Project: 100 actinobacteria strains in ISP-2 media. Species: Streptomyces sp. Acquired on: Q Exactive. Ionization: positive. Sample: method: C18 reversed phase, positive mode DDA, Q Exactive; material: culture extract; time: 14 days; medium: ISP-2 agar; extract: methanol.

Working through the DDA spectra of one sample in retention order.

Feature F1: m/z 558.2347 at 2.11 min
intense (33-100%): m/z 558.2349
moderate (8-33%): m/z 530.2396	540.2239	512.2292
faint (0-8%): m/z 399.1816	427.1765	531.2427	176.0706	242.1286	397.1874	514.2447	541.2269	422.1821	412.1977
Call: Fragment formulas: 540.2239 C30H30N5O5+, 530.2396 C29H32N5O5+, 512.2292 C29H30N5O4+, 427.1765 C25H23N4O3+. Ion formula C30H32N5O6+; adduct and structure open. (p = 0.97)

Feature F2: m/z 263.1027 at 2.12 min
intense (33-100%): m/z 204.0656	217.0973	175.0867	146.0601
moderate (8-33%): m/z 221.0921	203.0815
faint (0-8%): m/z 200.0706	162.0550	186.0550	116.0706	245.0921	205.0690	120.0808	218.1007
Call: Peaks explained: 217.0973 C12H13N2O2+, 204.0656 C11H10NO3+. Likely formula C13H14N2O4 ([M+H]+, ion C13H15N2O4+). Likely class: Carboxylic acids and derivatives. (p = 0.99)

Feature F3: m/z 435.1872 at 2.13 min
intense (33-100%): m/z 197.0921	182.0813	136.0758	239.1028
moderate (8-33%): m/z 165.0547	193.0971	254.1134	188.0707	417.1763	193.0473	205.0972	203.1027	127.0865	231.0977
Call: Fragment formulas: 197.0921 C9H13N2O3+, 182.0813 C9H12NO3+, 136.0758 C8H10NO+. Likely formula C20H26N4O7 ([M+H]+, ion C20H27N4O7+). (p = 0.97)

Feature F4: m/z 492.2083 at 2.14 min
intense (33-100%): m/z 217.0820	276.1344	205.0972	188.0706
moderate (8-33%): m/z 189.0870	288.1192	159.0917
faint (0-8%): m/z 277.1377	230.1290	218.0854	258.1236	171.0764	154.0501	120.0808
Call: Likely formula C22H29N5O8 ([M+H]+, ion C22H30N5O8+). (p = 1.00).
Structure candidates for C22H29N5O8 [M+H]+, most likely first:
  CC(NC(=O)C(CCC(=O)O)NC(=O)C(N)CO)C(=O)NC(Cc1c[nH]c2ccccc12)C(=O)O (in silico) 0.12
  CC(NC(=O)C(CC(=O)O)NC(=O)C(N)C(C)O)C(=O)NC(Cc1c[nH]c2ccccc12)C(=O)O (in silico) 0.03
  something else 0.85

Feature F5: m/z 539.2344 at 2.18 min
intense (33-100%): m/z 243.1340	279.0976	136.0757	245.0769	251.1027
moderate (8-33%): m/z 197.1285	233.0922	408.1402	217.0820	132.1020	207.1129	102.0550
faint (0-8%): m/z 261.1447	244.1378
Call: Peaks explained: 279.0976 C13H15N2O5+, 245.0769 C9H13N2O6+, 243.1340 C11H19N2O4+, 136.0757 C8H10NO+. Likely formula C24H34N4O10 ([M+H]+, ion C24H35N4O10+). (p = 0.95)

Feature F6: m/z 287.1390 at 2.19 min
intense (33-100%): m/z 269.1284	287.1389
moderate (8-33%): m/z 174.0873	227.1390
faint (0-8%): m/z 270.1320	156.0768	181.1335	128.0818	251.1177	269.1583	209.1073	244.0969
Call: Tentative composition C16H19N2O3+. (p = 0.69).
Structure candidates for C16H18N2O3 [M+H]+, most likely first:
  OCC(O)C(O)CCc1nccc2c1[nH]c1ccccc12 (in silico) 0.12
  Epiisopiloturine, Cn1cnc(CC2COC(=O)C2C(O)c2ccccc2)c1 0.05
  Pilosine, Cn1cncc1CC1COC(=O)C1C(O)c1ccccc1 0.04
  something else 0.79

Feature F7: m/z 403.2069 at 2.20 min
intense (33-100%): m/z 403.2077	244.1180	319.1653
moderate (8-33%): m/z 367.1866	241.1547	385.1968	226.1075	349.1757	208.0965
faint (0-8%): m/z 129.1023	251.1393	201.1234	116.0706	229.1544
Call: Fragment formulas: 385.1968 C18H29N2O7+, 367.1866 C18H27N2O6+, 319.1653 C17H23N2O4+, 244.1180 C11H18NO5+, 241.1547 C12H21N2O3+, 226.1075 C11H16NO4+. Likely formula C18H30N2O8 ([M+H]+, ion C18H31N2O8+). (p = 0.91)

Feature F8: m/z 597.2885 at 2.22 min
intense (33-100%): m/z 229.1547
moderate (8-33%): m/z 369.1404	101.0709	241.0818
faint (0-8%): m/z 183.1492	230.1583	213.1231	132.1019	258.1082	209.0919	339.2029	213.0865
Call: Fragment formulas: 369.1404 C15H21N4O7+, 241.0818 C10H13N2O5+, 229.1547 C11H21N2O3+, 101.0709 C4H9N2O+. Likely formula C26H40N6O10 ([M+H]+, ion C26H41N6O10+). (p = 0.94).
Structure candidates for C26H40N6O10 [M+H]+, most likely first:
  CCC(C)C(NC(=O)C1CCCN1C(=O)C(CCC(N)=O)NC(=O)C(CCC(=O)O)NC(=O)C1CCC(=O)N1)C(=O)O (in silico) 0.11
  CC(C)CC(NC(=O)C1CCCN1C(=O)C(CCC(N)=O)NC(=O)C(CCC(=O)O)NC(=O)C1CCC(=O)N1)C(=O)O (in silico) 0.03
  something else 0.86

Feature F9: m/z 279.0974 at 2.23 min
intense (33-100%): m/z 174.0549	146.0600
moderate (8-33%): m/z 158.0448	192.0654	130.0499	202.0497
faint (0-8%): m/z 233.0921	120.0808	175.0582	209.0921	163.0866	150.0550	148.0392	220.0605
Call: Assigned ions: 174.0549 C10H8NO2+, 146.0600 C9H8NO+. Ion formula C13H15N2O5+; adduct and structure open. (p = 1.00) Co-elutes with F5, which gives this ion as a fragment: possibly formed in the source.

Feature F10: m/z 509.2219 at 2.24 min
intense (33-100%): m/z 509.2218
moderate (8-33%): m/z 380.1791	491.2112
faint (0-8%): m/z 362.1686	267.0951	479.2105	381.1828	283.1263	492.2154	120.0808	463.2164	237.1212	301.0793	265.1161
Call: Main product ions: 491.2112 C21H32N4NaO8+, 380.1791 C16H27N3NaO6+, 362.1686 C16H25N3NaO5+, 267.0951 C10H16N2NaO5+. Likely formula C21H34N4O9 ([M+Na]+, ion C21H34N4NaO9+). (p = 0.99)

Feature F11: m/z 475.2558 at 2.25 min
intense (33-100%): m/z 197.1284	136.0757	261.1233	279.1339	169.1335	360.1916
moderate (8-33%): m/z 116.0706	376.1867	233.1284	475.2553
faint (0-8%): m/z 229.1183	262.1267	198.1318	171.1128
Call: Main product ions: 360.1916 C19H26N3O4+, 279.1339 C14H19N2O4+, 261.1233 C14H17N2O3+, 197.1284 C10H17N2O2+, 169.1335 C9H17N2O+, 136.0757 C8H10NO+. Likely formula C24H34N4O6 ([M+H]+, ion C24H35N4O6+). (p = 0.98).
Structure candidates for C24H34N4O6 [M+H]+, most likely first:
  CC(C)C(N)C(=O)N1CCCC1C(=O)NC(Cc1ccc(O)cc1)C(=O)N1CCCC1C(=O)O (in silico) 0.23
  something else 0.77

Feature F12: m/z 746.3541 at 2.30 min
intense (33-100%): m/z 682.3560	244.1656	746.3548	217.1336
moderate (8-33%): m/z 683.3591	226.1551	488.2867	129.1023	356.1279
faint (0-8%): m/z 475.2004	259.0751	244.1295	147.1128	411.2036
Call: Main product ions: 244.1656 C11H22N3O3+, 226.1551 C11H20N3O2+, 217.1336 C13H17N2O+, 129.1023 C6H13N2O+. Likely formula C35H51N7O9S ([M+H]+, ion C35H52N7O9S+). (p = 0.95).
Structure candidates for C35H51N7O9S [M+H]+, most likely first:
  CS(=O)CCC(NC(=O)C1CCC(=O)N1)C(=O)N1CCCC1C(=O)NC(Cc1ccccc1)C(=O)N1CCCC1C(=O)NC(CCCCN)C(=O)O (in silico) 0.20
  something else 0.80

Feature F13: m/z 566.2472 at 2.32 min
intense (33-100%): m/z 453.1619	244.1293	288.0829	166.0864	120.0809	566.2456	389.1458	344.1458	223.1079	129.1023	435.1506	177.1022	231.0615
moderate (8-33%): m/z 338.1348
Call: Fragments: 453.1619 C19H25N4O9+, 244.1293 C10H18N3O4+. Likely formula C25H35N5O10 ([M+H]+, ion C25H36N5O10+). Likely class: Polypeptides. (p = 0.96)

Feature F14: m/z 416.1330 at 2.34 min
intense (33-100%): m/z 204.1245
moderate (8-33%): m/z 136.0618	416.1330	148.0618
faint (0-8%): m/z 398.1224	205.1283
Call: Likely formula C15H22N5O7P ([M+H]+, ion C15H23N5O7P+). (p = 0.97).
Structure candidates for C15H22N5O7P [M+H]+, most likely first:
  CC(C)=CCNc1ncnc2c1ncn2C1OC(CO)C(OP(=O)(O)O)C1O (in silico) 0.13
  CC(C)=CCNc1ncnc2c1ncn2C1OC(CO)C(O)C1OP(=O)(O)O (in silico) 0.03
  something else 0.84

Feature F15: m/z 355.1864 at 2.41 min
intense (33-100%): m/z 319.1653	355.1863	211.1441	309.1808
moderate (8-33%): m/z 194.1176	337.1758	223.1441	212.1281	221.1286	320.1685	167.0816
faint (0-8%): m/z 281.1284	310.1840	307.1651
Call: Likely formula C17H26N2O6 ([M+H]+, ion C17H27N2O6+). (p = 0.82).
Structure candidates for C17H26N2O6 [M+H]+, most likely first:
  CC(C)CC1C(=O)N2CCCC2C2(O)OC(C(=O)O)(C(C)C)C(=O)N12 0.43
  CC(C)(CO)C(O)C(=O)NCCC(=O)NCCc1ccc(O)c(O)c1 0.03
  something else 0.54

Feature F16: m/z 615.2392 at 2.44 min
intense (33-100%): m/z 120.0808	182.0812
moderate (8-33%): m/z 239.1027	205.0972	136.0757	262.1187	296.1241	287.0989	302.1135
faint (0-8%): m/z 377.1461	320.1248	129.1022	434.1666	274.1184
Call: Main product ions: 296.1241 C13H18N3O5+, 262.1187 C13H16N3O3+, 205.0972 C11H13N2O2+, 182.0812 C9H12NO3+, 136.0757 C8H10NO+, 120.0808 C8H10N+. Likely formula C28H34N6O10 ([M+H]+, ion C28H35N6O10+). Likely class: Polypeptides. (p = 0.99)

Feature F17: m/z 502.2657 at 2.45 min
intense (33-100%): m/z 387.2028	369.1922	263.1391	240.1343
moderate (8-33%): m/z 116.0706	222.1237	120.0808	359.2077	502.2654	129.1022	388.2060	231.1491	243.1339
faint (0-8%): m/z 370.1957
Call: Assigned ions: 387.2028 C20H27N4O4+, 369.1922 C20H25N4O3+, 263.1391 C14H19N2O3+, 240.1343 C11H18N3O3+, 222.1237 C11H16N3O2+, 116.0706 C5H10NO2+. Likely formula C25H35N5O6 ([M+H]+, ion C25H36N5O6+). (p = 0.90).
Structure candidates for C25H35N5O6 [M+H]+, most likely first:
  NCCCCC(NC(=O)C1CCC(=O)N1)C(=O)NC(Cc1ccccc1)C(=O)N1CCCC1C(=O)O (in silico) 0.20
  something else 0.80

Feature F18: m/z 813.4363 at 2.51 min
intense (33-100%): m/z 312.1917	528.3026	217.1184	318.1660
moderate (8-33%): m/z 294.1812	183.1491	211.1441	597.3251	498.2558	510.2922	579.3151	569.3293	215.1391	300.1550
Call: Assigned ions: 294.1812 C15H24N3O3+, 217.1184 C9H17N2O4+, 211.1441 C11H19N2O2+, 183.1491 C10H19N2O+. Likely formula C36H60N8O13 ([M+H]+, ion C36H61N8O13+). (p = 0.93)

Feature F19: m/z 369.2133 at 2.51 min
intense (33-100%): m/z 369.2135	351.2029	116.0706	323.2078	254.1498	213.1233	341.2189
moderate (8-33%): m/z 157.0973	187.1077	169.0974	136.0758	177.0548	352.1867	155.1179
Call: Ion formula C17H29N4O5+; adduct and structure open. (p = 1.00)

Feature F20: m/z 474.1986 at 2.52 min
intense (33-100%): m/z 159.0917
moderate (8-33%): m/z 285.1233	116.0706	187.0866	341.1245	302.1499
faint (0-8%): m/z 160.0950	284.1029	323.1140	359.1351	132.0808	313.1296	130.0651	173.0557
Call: Main product ions: 285.1233 C16H17N2O3+, 187.0866 C11H11N2O+, 159.0917 C10H11N2+, 116.0706 C5H10NO2+. Likely formula C22H27N5O7 ([M+H]+, ion C22H28N5O7+). Likely class: Carboxylic acids and derivatives. (p = 1.00).
Structure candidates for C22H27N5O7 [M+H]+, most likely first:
  NCC(=O)NC(CC(=O)O)C(=O)NC(Cc1c[nH]c2ccccc12)C(=O)N1CCCC1C(=O)O (in silico) 0.22
  something else 0.78

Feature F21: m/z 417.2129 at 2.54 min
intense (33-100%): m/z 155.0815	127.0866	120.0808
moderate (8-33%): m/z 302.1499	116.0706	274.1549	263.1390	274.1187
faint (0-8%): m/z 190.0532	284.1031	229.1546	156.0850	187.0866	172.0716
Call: Likely formula C21H28N4O5 ([M+H]+, ion C21H29N4O5+). (p = 1.00).
Structure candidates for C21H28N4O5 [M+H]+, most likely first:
  NCC(=O)N1CCCC1C(=O)NC(Cc1ccccc1)C(=O)N1CCCC1C(=O)O (in silico) 0.16
  something else 0.84

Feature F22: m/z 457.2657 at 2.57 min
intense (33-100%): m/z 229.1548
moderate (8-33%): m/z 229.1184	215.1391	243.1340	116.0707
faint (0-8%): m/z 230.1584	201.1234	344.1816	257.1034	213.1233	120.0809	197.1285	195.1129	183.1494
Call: Fragment formulas: 229.1548 C11H21N2O3+, 229.1184 C10H17N2O4+, 215.1391 C10H19N2O3+. Likely formula C21H36N4O7 ([M+H]+, ion C21H37N4O7+). (p = 0.90)

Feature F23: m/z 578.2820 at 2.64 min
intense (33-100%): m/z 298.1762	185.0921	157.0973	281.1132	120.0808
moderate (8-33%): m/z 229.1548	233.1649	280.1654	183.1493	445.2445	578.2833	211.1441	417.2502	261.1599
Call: Peaks explained: 298.1762 C14H24N3O4+, 281.1132 C13H17N2O5+, 185.0921 C8H13N2O3+, 157.0973 C7H13N2O2+. Likely formula C27H39N5O9 ([M+H]+, ion C27H40N5O9+). (p = 1.00).
Structure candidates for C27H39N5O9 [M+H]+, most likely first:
  CC(C)CC(NC(=O)C1CCCN1C(=O)C(N)CO)C(=O)NC(Cc1ccccc1)C(=O)NC(CC(=O)O)C(=O)O (in silico) 0.14
  CCC(C)C(NC(=O)C1CCCN1C(=O)C(N)CO)C(=O)NC(Cc1ccccc1)C(=O)NC(CC(=O)O)C(=O)O (in silico) 0.04
  something else 0.82

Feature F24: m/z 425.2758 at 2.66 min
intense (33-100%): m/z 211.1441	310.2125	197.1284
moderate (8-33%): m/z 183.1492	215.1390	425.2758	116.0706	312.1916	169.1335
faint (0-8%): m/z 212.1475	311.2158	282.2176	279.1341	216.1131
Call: Fragment formulas: 310.2125 C16H28N3O3+, 211.1441 C11H19N2O2+, 197.1284 C10H17N2O2+, 183.1492 C10H19N2O+. Likely formula C21H36N4O5 ([M+H]+, ion C21H37N4O5+). (p = 0.99).
Structure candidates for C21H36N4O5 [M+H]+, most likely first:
  CC(C)CC(N)C(=O)N1CCCC1C(=O)NC(C(=O)N1CCCC1C(=O)O)C(C)C (in silico) 0.14
  CCC(C)C(N)C(=O)N1CCCC1C(=O)NC(C(=O)N1CCCC1C(=O)O)C(C)C (in silico) 0.04
  something else 0.82

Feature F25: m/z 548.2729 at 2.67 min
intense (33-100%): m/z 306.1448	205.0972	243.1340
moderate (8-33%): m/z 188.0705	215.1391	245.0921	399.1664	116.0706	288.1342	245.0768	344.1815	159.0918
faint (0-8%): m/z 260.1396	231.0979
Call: Fragments: 306.1448 C15H20N3O4+, 205.0972 C11H13N2O2+. Likely formula C26H37N5O8 ([M+H]+, ion C26H38N5O8+). (p = 0.99).
Structure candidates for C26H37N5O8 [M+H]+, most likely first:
  CC(C)CC(N)C(=O)NC(CCC(=O)O)C(=O)NC(C(=O)NC(Cc1c[nH]c2ccccc12)C(=O)O)C(C)O (in silico) 0.07
  CCC(C)C(N)C(=O)NC(CCC(=O)O)C(=O)NC(C(=O)NC(Cc1c[nH]c2ccccc12)C(=O)O)C(C)O (in silico) 0.06
  something else 0.87

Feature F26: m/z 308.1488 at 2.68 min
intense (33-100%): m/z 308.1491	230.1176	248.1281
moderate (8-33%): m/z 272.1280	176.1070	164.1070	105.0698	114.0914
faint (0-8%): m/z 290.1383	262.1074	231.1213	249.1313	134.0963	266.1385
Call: Assigned ions: 272.1280 C16H18NO3+, 248.1281 C14H18NO3+, 230.1176 C14H16NO2+, 176.1070 C11H14NO+. Ion formula C16H22NO5+; adduct and structure open. (p = 0.99)

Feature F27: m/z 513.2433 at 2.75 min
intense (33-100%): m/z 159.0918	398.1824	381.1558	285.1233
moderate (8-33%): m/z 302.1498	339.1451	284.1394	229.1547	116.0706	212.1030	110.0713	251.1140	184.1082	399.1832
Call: Fragment formulas: 398.1824 C20H24N5O4+, 381.1558 C20H21N4O4+, 285.1233 C16H17N2O3+, 159.0918 C10H11N2+. Likely formula C25H32N6O6 ([M+H]+, ion C25H33N6O6+). Likely class: Polypeptides. (p = 1.00)

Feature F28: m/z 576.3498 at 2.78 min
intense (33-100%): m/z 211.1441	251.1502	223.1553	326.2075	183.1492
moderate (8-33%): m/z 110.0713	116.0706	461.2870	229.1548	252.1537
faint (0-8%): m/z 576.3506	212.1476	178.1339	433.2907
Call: Likely formula C28H45N7O6 ([M+H]+, ion C28H46N7O6+). (p = 0.99).
Structure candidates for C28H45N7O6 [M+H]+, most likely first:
  CC(C)CC(NC(=O)C1CCCN1C(=O)C(CC(C)C)NC(=O)C(N)Cc1cnc[nH]1)C(=O)N1CCCC1C(=O)O 0.13
  CCC(C)C(NC(=O)C1CCCN1C(=O)C(NC(=O)C(N)Cc1cnc[nH]1)C(C)CC)C(=O)N1CCCC1C(=O)O (in silico) 0.04
  CCC(C)C(NC(=O)C(N)Cc1cnc[nH]1)C(=O)N1CCCC1C(=O)NC(CC(C)C)C(=O)N1CCCC1C(=O)O (in silico) 0.03
  something else 0.80

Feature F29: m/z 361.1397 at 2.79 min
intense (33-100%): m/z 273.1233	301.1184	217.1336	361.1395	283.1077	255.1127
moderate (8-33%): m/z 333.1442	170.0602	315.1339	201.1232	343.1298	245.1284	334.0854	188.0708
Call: Fragments: 333.1442 C17H21N2O5+, 301.1184 C16H17N2O4+, 283.1077 C16H15N2O3+, 273.1233 C15H17N2O3+, 255.1127 C15H15N2O2+, 217.1336 C13H17N2O+. Likely formula C18H20N2O6 ([M+H]+, ion C18H21N2O6+). (p = 0.83)

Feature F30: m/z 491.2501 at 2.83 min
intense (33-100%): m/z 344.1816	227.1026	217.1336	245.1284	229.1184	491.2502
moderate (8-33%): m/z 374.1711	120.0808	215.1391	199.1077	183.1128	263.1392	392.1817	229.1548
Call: Main product ions: 344.1816 C15H26N3O6+, 245.1284 C14H17N2O2+, 227.1026 C10H15N2O4+, 217.1336 C13H17N2O+. Likely formula C24H34N4O7 ([M+H]+, ion C24H35N4O7+). (p = 0.98).
Structure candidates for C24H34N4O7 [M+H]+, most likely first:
  CC(C)C(NC(=O)C(CCC(=O)O)NC(=O)C1CCCN1C(=O)C(N)Cc1ccccc1)C(=O)O (in silico) 0.23
  something else 0.77

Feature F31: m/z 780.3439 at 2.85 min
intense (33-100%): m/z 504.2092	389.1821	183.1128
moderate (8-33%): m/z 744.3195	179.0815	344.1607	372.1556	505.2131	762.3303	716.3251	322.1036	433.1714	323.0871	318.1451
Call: No annotation.

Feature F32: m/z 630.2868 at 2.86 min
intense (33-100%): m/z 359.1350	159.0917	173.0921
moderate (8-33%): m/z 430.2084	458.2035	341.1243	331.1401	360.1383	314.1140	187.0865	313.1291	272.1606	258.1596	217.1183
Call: Assigned ions: 173.0921 C7H13N2O3+, 159.0917 C10H11N2+. Likely formula C29H39N7O9 ([M+H]+, ion C29H40N7O9+). (p = 1.00)

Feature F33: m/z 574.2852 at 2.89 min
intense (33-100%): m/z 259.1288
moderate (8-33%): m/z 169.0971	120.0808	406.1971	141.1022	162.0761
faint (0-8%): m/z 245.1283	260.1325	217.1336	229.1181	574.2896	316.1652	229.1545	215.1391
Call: Likely formula C28H39N5O8 ([M+H]+, ion C28H40N5O8+). (p = 0.97)
